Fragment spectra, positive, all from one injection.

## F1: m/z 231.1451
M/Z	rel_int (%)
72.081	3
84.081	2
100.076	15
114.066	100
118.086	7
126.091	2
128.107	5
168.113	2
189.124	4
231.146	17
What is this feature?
Likely formula C9H18N4O3 ([M+H]+, ion C9H19N4O3+). Class: Carboxylic acids and derivatives. Retention 28 s.
Possible structures for C9H18N4O3 [M+H]+ (probability): CC(C)C(NC(=O)CN(C)C(=N)N)C(=O)O: 0.30; CC(NC(=N)N)C(=O)NC(C(=O)O)C(C)C (in silico): 0.07; something else: 0.63
Peaks: 100.076 C5H10NO+; 114.066 C4H8N3O+; 118.086 C5H12NO2+; 128.107 C7H14NO+; 231.146 C9H19N4O3+ precursor

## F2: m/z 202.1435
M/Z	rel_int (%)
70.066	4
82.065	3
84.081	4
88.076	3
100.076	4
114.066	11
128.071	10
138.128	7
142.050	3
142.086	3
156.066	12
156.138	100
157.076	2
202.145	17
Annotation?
Likely formula C10H19NO3 ([M+H]+, ion C10H20NO3+). Class: Carboxylic acids and derivatives. Retention 30 s.
Possible structures for C10H19NO3 [M+H]+ (probability): CC(=O)C(C)NC(CC(C)C)C(=O)O (in silico): 0.08; CCC(C)C(NC(C)C(C)=O)C(=O)O (in silico): 0.07; something else: 0.85
Peaks: 70.066 C4H8N+; 84.081 C5H10N+; 128.071 C6H10NO2+ (loss of C4H10O); 138.128 C9H16N+ (loss of CH2O2 + H2O); 156.138 C9H18NO+ (loss of CH2O2); 202.145 C10H20NO3+ precursor

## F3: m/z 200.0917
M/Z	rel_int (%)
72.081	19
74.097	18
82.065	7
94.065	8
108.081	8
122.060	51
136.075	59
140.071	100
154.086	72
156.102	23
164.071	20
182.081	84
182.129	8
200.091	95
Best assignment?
The ion is C9H14NO4+. Retention 31 s.
Peaks: 72.081 C4H10N+; 82.065 C5H8N+; 94.065 C6H8N+; 108.081 C7H10N+ (loss of C2H4O4); 122.060 C7H8NO+ (loss of C2H6O3); 136.075 C8H10NO+ (loss of CH2O2 + H2O); 140.071 C7H10NO2+ (loss of C2H4O2); 154.086 C8H12NO2+ (loss of CH2O2); 156.102 C8H14NO2+ (loss of CO2); 164.071 C9H10NO2+ (loss of 2 H2O); 182.081 C9H12NO3+ (loss of H2O); 200.091 C9H14NO4+ precursor

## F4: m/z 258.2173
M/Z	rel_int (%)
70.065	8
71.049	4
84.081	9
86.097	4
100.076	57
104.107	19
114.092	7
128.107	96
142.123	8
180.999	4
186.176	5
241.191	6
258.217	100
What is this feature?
Likely formula C13H27N3O2 ([M+H]+, ion C13H28N3O2+). Retention 31 s.
Possible structures for C13H27N3O2 [M+H]+ (probability): CCCC(=O)NCCCCNCCCNC(C)=O (in silico): 0.12; CCCC(=O)NCCCNCCCCNC(C)=O (in silico): 0.07; something else: 0.81
Peaks: 70.065 C4H8N+; 71.049 C4H7O+; 84.081 C5H10N+; 86.097 C5H12N+; 100.076 C5H10NO+; 104.107 C5H14NO+; 114.092 C6H12NO+; 128.107 C7H14NO+; 142.123 C8H16NO+; 241.191 C13H25N2O2+ (loss of NH3); 258.217 C13H28N3O2+ precursor

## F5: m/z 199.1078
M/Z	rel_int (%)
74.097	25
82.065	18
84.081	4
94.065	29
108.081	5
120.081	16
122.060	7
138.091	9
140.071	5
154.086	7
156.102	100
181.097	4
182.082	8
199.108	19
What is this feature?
The ion is C9H15N2O3+. Retention 33 s.
Peaks: 74.097 C4H12N+; 82.065 C5H8N+; 94.065 C6H8N+; 108.081 C7H10N+ (loss of C2H5NO3); 120.081 C8H10N+ (loss of CH5NO3); 122.060 C7H8NO+ (loss of C2H7NO2); 138.091 C8H12NO+ (loss of CH3NO2); 140.071 C7H10NO2+ (loss of C2H5NO); 154.086 C8H12NO2+ (loss of CH3NO); 156.102 C8H14NO2+ (loss of HNCO); 181.097 C9H13N2O2+ (loss of H2O); 182.082 C9H12NO3+ (loss of NH3); 199.108 C9H15N2O3+ precursor

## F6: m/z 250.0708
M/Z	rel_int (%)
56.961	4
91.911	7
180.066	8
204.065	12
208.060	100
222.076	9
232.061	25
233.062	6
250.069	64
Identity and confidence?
Not annotated. Retention 34 s.

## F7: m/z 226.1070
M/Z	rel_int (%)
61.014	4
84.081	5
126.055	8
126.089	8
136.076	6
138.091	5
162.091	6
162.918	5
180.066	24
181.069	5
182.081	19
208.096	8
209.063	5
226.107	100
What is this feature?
The ion is C11H16NO4+. Retention 36 s.
Possible structures for C11H15NO4 [M+H]+ (probability): CCOC(=O)c1[nH]c(C(=O)O)c(CC)c1C: 0.13; something else: 0.87
Peaks: 84.081 C5H10N+; 126.055 C6H8NO2+; 136.076 C8H10NO+ (loss of C3H6O3); 138.091 C8H12NO+ (loss of C3H4O3); 162.091 C10H12NO+ (loss of CH2O2 + H2O); 180.066 C9H10NO3+ (loss of C2H6O); 182.081 C9H12NO3+ (loss of C2H4O); 208.096 C11H14NO3+ (loss of H2O); 226.107 C11H16NO4+ precursor

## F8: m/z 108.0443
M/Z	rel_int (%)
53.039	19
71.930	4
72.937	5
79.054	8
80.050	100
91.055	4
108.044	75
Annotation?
The ion is C6H6NO+. Retention 36 s.
Peaks: 53.039 C4H5+ (loss of C2HNO); 80.050 C5H6N+ (loss of CO); 108.044 C6H6NO+ precursor

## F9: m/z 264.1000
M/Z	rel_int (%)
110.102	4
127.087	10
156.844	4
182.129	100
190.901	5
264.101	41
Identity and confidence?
No annotation. Retention 37 s.

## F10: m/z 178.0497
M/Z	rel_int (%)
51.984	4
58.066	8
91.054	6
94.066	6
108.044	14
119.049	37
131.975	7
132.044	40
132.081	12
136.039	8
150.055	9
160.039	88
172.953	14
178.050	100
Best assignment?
The ion is C9H8NO3+. Retention 37 s.
Peaks: 91.054 C7H7+ (loss of C2HNO3); 94.066 C6H8N+ (loss of C3O3); 108.044 C6H6NO+ (loss of C3H2O2); 119.049 C8H7O+ (loss of CHNO2); 132.044 C8H6NO+ (loss of CH2O2); 136.039 C7H6NO2+ (loss of C2H2O); 150.055 C8H8NO2+ (loss of CO); 160.039 C9H6NO2+ (loss of H2O); 178.050 C9H8NO3+ precursor

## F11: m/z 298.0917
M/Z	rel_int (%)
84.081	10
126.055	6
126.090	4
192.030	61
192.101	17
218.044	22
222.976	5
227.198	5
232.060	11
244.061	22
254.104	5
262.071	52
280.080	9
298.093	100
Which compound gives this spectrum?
Likely formula C13H15NO7 ([M+H]+, ion C13H16NO7+). Retention 39 s.
Peaks: 84.081 C5H10N+; 126.055 C6H8NO2+; 192.030 C9H6NO4+; 218.044 C11H8NO4+ (loss of C2H8O3); 232.060 C12H10NO4+ (loss of CH6O3); 244.061 C13H10NO4+ (loss of 3 H2O); 262.071 C13H12NO5+ (loss of 2 H2O); 298.093 C13H16NO7+ precursor

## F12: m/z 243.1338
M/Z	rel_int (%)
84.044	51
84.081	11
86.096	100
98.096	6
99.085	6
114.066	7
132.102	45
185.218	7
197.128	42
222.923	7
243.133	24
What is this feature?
The ion is C11H19N2O4+. Class: Carboxylic acids and derivatives. Retention 39 s.
Peaks: 84.044 C4H6NO+; 84.081 C5H10N+; 86.096 C5H12N+; 98.096 C6H12N+; 132.102 C6H14NO2+; 197.128 C10H17N2O2+ (loss of CH2O2); 243.133 C11H19N2O4+ precursor

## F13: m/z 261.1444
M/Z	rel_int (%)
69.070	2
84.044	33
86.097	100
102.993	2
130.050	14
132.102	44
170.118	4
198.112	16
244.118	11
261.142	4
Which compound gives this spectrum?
[M+H]+ of gamma-Glutamylleucine (C11H20N2O5); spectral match. CC(C)CC(N=C(O)CCC(N)C(=O)O)C(=O)O Regioisomers cannot be ruled out by MS2. Belongs to Organic acids and derivatives > Carboxylic acids and derivatives. Retention 54 s.
Peaks: 84.044 C4H6NO+; 86.097 C5H12N+; 130.050 C5H8NO3+; 132.102 C6H14NO2+; 170.118 C9H16NO2+ (loss of C2H5NO3); 198.112 C10H16NO3+ (loss of CH5NO2); 244.118 C11H18NO5+ (loss of NH3); 261.142 C11H21N2O5+ precursor

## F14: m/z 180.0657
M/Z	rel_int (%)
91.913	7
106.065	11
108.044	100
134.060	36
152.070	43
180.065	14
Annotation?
The ion is C9H10NO3+. Retention 75 s.
Possible structures (probability): 2-[2-formyl-5-(hydroxymethyl)pyrrol-1-yl]propanoic acid, CC(C(=O)O)n1c(C=O)ccc1CO as [M+H-H2O]+ (in silico): 0.17; CC1C(=O)OCc2ccc(C=O)n21 as [M+H]+: 0.04; something else: 0.79
Peaks: 106.065 C7H8N+ (loss of C2H2O3); 108.044 C6H6NO+ (loss of C3H4O2); 134.060 C8H8NO+ (loss of CH2O2); 152.070 C8H10NO2+ (loss of CO); 180.065 C9H10NO3+ precursor

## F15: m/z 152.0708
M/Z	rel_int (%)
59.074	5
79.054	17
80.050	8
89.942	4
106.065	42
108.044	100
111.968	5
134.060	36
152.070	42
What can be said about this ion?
The ion is C8H10NO2+. May be an in-source fragment. Retention 76 s.
Peaks: 79.054 C6H7+ (loss of C2H3NO2); 80.050 C5H6N+ (loss of C3H4O2); 106.065 C7H8N+ (loss of CH2O2); 108.044 C6H6NO+ (loss of C2H4O); 134.060 C8H8NO+ (loss of H2O); 152.070 C8H10NO2+ precursor

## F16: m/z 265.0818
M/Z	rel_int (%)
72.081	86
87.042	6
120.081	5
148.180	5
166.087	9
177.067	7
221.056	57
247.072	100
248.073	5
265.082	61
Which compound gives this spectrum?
Ion formula probably C12H13N2O5+. Retention 117 s.
Peaks: 120.081 C8H10N+; 166.087 C9H12NO2+ (loss of C3HNO3); 177.067 C9H9N2O2+ (loss of C3H4O3); 221.056 C10H9N2O4+ (loss of C2H4O); 247.072 C12H11N2O4+ (loss of H2O); 265.082 C12H13N2O5+ precursor

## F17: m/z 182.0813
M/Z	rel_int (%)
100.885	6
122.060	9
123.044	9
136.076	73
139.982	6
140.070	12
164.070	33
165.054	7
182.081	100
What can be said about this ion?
Likely formula C9H11NO3 ([M+H]+, ion C9H12NO3+). Retention 133 s.
Peaks: 122.060 C7H8NO+ (loss of C2H4O2); 123.044 C7H7O2+ (loss of C2H5NO); 136.076 C8H10NO+ (loss of CH2O2); 140.070 C7H10NO2+ (loss of C2H2O); 164.070 C9H10NO2+ (loss of H2O); 165.054 C9H9O3+ (loss of NH3); 182.081 C9H12NO3+ precursor

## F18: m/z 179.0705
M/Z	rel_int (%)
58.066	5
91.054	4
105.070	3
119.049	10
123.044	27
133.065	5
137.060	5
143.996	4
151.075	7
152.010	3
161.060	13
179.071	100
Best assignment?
Likely formula C10H10O3 ([M+H]+, ion C10H11O3+). Retention 133 s.
Possible structures for C10H10O3 [M+H]+ (probability): 5,6-dihydroxy-2-methyl-2,3-dihydroinden-1-one, CC1Cc2cc(O)c(O)cc2C1=O: 0.17; 3-(3,4-dihydroxyphenyl)-2-methylprop-2-enal, CC(C=O)=Cc1ccc(O)c(O)c1: 0.04; 6,7-dihydroxy-3,4-dihydro-2H-naphthalen-1-one, O=C1CCCc2cc(O)c(O)cc21: 0.03; something else: 0.76
Peaks: 91.054 C7H7+ (loss of C3H4O3); 105.070 C8H9+ (loss of C2H2O3); 119.049 C8H7O+ (loss of C2H4O2); 123.044 C7H7O2+ (loss of C3H4O); 133.065 C9H9O+ (loss of CH2O2); 137.060 C8H9O2+ (loss of C2H2O); 151.075 C9H11O2+ (loss of CO); 161.060 C10H9O2+ (loss of H2O); 179.071 C10H11O3+ precursor

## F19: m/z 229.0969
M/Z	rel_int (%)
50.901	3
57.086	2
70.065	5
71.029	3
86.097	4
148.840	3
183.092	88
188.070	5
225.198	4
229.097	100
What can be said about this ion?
Ion formula probably C13H13N2O2+. Retention 135 s.
Possible structures for C13H12N2O2 [M+H]+ (probability): CC1=NC(C(=O)O)Cc2c1[nH]c1ccccc21: 0.32; something else: 0.68
Peaks: 70.065 C4H8N+; 183.092 C12H11N2+ (loss of CH2O2); 188.070 C11H10NO2+ (loss of C2H3N); 229.097 C13H13N2O2+ precursor

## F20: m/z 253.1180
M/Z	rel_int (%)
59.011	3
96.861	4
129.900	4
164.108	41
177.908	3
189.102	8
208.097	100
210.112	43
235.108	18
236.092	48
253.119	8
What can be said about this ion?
Likely formula C12H16N2O4 ([M+H]+, ion C12H17N2O4+). Retention 140 s.
Peaks: 164.108 C10H14NO+ (loss of C2H3NO3); 189.102 C11H13N2O+ (loss of CH2O2 + H2O); 208.097 C11H14NO3+ (loss of CH3NO); 210.112 C11H16NO3+ (loss of HNCO); 235.108 C12H15N2O3+ (loss of H2O); 236.092 C12H14NO4+ (loss of NH3); 253.119 C12H17N2O4+ precursor

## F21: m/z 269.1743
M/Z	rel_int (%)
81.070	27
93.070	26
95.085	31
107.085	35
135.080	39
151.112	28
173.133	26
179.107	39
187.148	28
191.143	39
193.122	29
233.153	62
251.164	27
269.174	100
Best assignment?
Likely formula C15H24O4 ([M+H]+, ion C15H25O4+). Retention 142 s.
Possible structures for C15H24O4 [M+H]+ (probability): Deoxydihydro-artemisinin, CC1CCC2C(C)C(O)OC3OC4(C)CCC1C32O4: 0.10; CC1CCC2C(C)COC3OC4(C)CCC1C32OO4: 0.03; something else: 0.87
Peaks: 81.070 C6H9+; 93.070 C7H9+; 95.085 C7H11+; 107.085 C8H11+; 135.080 C9H11O+; 151.112 C10H15O+; 173.133 C13H17+ (loss of C2H8O4); 179.107 C11H15O2+ (loss of C4H10O2); 187.148 C14H19+ (loss of CH6O4); 191.143 C13H19O+ (loss of C2H6O3); 193.122 C12H17O2+ (loss of C3H8O2); 233.153 C15H21O2+ (loss of 2 H2O); 251.164 C15H23O3+ (loss of H2O); 269.174 C15H25O4+ precursor

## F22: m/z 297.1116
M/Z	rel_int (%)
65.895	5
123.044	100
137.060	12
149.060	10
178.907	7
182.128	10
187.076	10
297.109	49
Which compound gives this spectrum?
The ion is C18H17O4+. Retention 145 s.
Peaks: 123.044 C7H7O2+; 137.060 C8H9O2+; 149.060 C9H9O2+; 187.076 C12H11O2+; 297.109 C18H17O4+ precursor

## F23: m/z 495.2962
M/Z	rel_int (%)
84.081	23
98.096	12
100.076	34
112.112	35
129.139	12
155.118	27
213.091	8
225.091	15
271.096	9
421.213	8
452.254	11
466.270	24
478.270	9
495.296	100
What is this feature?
Likely formula C28H38N4O4 ([M+H]+, ion C28H39N4O4+). Class: Macrolactams. Retention 148 s.
Possible structures for C28H38N4O4 [M+H]+ (probability): O=C1CC2NCCCNCCCCN(CCCN1)C(=O)CCc1ccc(O)c(c1)Oc1ccc2cc1 (in silico): 0.18; something else: 0.82
Peaks: 84.081 C5H10N+; 98.096 C6H12N+; 100.076 C5H10NO+; 112.112 C7H14N+; 129.139 C7H17N2+; 155.118 C8H15N2O+; 213.091 C14H13O2+; 225.091 C15H13O2+; 271.096 C16H15O4+; 421.213 C25H29N2O4+ (loss of C3H10N2); 452.254 C26H34N3O4+ (loss of C2H5N); 466.270 C27H36N3O4+ (loss of CH3N); 478.270 C28H36N3O4+ (loss of NH3); 495.296 C28H39N4O4+ precursor

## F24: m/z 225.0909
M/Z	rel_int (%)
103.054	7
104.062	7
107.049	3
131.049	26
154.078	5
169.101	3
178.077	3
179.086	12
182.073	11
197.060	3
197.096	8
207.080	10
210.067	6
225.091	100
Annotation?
The ion is C15H13O2+. Retention 148 s.
Peaks: 103.054 C8H7+; 104.062 C8H8+•; 107.049 C7H7O+; 131.049 C9H7O+ (loss of C6H6O); 154.078 C12H10+•; 169.101 C13H13+ (loss of C2O2); 178.077 C14H10+•; 179.086 C14H11+ (loss of CH2O2); 182.073 C13H10O+•; 197.060 C13H9O2+ (loss of C2H4); 197.096 C14H13O+ (loss of CO); 207.080 C15H11O+ (loss of H2O); 210.067 C14H10O2+•; 225.091 C15H13O2+ precursor

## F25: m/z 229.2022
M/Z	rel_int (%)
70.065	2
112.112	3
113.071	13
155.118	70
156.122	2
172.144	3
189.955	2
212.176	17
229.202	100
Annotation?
Likely formula C11H24N4O ([M+H]+, ion C11H25N4O+). Retention 148 s.
Possible structures for C11H24N4O [M+H]+ (probability): NCCCNCCCCN1CCCNC1=O (in silico): 0.15; N-(3-aminopropyl)-N'-(3-isocyanatopropyl)butane-1,4-diamine, NCCCNCCCCNCCCN=C=O: 0.03; something else: 0.82
Peaks: 112.112 C7H14N+; 113.071 C5H9N2O+; 155.118 C8H15N2O+ (loss of C3H10N2); 212.176 C11H22N3O+ (loss of NH3); 229.202 C11H25N4O+ precursor

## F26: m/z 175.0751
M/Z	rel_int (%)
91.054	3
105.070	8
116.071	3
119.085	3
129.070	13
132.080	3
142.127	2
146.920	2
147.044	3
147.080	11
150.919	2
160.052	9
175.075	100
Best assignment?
The ion is C11H11O2+. Retention 150 s.
Peaks: 91.054 C7H7+ (loss of C4H4O2); 105.070 C8H9+ (loss of C3H2O2); 119.085 C9H11+ (loss of C2O2); 129.070 C10H9+ (loss of CH2O2); 147.044 C9H7O2+ (loss of C2H4); 147.080 C10H11O+ (loss of CO); 160.052 C10H8O2+•; 175.075 C11H11O2+ precursor

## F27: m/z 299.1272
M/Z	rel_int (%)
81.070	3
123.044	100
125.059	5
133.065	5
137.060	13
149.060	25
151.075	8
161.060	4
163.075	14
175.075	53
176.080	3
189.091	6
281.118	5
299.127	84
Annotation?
The ion is C18H19O4+. Retention 150 s.
Peaks: 123.044 C7H7O2+; 125.059 C7H9O2+; 133.065 C9H9O+; 137.060 C8H9O2+; 149.060 C9H9O2+; 151.075 C9H11O2+; 161.060 C10H9O2+; 163.075 C10H11O2+; 175.075 C11H11O2+; 189.091 C12H13O2+; 281.118 C18H17O3+ (loss of H2O); 299.127 C18H19O4+ precursor

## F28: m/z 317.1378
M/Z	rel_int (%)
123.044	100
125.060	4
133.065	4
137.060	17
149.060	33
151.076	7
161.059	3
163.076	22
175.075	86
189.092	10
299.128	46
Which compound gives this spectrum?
The ion is C18H21O5+. Retention 150 s.
Peaks: 123.044 C7H7O2+; 125.060 C7H9O2+; 133.065 C9H9O+; 137.060 C8H9O2+; 149.060 C9H9O2+; 151.076 C9H11O2+; 163.076 C10H11O2+; 175.075 C11H11O2+; 189.092 C12H13O2+; 299.128 C18H19O4+ (loss of H2O)

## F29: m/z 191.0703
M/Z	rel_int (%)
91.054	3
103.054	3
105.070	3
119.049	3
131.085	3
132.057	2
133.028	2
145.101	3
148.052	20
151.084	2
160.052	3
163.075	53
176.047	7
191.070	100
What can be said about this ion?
The ion is C11H11O3+. Retention 152 s.
Peaks: 91.054 C7H7+; 103.054 C8H7+ (loss of C3H4O3); 105.070 C8H9+ (loss of C3H2O3); 119.049 C8H7O+ (loss of C3H4O2); 148.052 C9H8O2+•; 163.075 C10H11O2+ (loss of CO); 176.047 C10H8O3+•; 191.070 C11H11O3+ precursor

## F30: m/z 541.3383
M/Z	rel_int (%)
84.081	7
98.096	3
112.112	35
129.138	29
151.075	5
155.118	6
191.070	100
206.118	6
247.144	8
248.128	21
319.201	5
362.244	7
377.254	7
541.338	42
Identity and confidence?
Likely formula C30H44N4O5 ([M+H]+, ion C30H45N4O5+). Retention 153 s.
Peaks: 84.081 C5H10N+; 112.112 C7H14N+; 129.138 C7H17N2+; 151.075 C9H11O2+; 155.118 C8H15N2O+; 191.070 C11H11O3+; 206.118 C12H16NO2+; 247.144 C14H19N2O2+; 248.128 C14H18NO3+; 319.201 C18H27N2O3+; 362.244 C20H32N3O3+; 377.254 C20H33N4O3+; 541.338 C30H45N4O5+ precursor

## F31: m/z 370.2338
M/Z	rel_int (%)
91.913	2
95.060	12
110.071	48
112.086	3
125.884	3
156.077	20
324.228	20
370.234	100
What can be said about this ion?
Ion formula probably C18H32N3O5+. Retention 153 s.
Peaks: 95.060 C5H7N2+; 110.071 C5H8N3+; 112.086 C5H10N3+; 156.077 C6H10N3O2+; 324.228 C17H30N3O3+ (loss of CH2O2); 370.234 C18H32N3O5+ precursor

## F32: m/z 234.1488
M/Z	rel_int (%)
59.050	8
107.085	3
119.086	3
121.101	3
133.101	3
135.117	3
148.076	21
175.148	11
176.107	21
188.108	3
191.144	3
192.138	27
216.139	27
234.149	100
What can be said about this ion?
The ion is C14H20NO2+. Retention 154 s.
Peaks: 59.050 C3H7O+; 107.085 C8H11+; 119.086 C9H11+; 121.101 C9H13+; 133.101 C10H13+; 135.117 C10H15+ (loss of C4H5NO2); 148.076 C9H10NO+ (loss of C5H10O); 175.148 C13H19+ (loss of CHNO2); 176.107 C11H14NO+ (loss of C3H6O); 188.108 C12H14NO+ (loss of C2H6O); 192.138 C12H18NO+ (loss of C2H2O); 216.139 C14H18NO+ (loss of H2O); 234.149 C14H20NO2+ precursor

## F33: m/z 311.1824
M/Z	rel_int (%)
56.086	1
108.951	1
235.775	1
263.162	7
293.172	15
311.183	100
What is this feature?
The ion is C15H28NaO5+. Retention 154 s.
Peaks: 263.162 C14H24NaO3+ (loss of CH4O2); 293.172 C15H26NaO4+ (loss of H2O); 311.183 C15H28NaO5+ precursor

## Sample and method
Species: Mus musculus
Mass spectrometer: Q Exactive
Preparation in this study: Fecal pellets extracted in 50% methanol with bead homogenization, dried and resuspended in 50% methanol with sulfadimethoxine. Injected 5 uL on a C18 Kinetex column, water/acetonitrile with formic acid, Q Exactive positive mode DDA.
Social defeat: SD
Latitude and longitude as deposited: 40.10 N, 107.25 W
Time: day -1
Strain: C57BL/6N
Method: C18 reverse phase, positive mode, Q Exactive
Treatment: vehicle (borate-buffered saline)
Material: feces
Setting: normal light:dark cycle
Dataset: ONR Primary - Stool
Tags: GNPS, stool, sleep, metabolomics
MassIVE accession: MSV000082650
